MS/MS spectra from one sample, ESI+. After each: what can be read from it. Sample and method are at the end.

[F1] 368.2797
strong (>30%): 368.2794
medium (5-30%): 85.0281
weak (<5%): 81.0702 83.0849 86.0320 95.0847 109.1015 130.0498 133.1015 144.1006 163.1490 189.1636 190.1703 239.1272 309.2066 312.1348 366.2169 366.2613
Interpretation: Main product ions: 309.2066 C18H29O4+, 189.1636 C14H21+, 85.0281 C4H5O2+. acylcarnitine; CAR 14:2; C21H37NO4; [M+H]+. The chain is known only by its carbons and double bonds. tR 6.0 min.

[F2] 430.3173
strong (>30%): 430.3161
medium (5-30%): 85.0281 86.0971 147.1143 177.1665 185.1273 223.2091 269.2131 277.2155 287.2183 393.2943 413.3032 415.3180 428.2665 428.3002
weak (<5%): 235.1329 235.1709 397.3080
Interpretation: [M+H]+ of CAR 16:1;O2, C23H43NO6 (rule-based lipid annotation). The places of the oxygens and of any double bond are not determined. tR 6.1 min.

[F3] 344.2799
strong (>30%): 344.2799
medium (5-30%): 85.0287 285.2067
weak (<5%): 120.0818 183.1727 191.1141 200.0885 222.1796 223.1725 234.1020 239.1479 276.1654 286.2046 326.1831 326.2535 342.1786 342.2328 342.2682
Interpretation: Assigned ions: 285.2067 C16H29O4+, 120.0818 C8H10N+, 85.0287 C4H5O2+. Composition C19H38NO4+; not identified further. Likely class: Fatty Acyls. (p = 1.00). tR 6.1 min.

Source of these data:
Species: Mus musculus
Acquired on: maXis
Preparation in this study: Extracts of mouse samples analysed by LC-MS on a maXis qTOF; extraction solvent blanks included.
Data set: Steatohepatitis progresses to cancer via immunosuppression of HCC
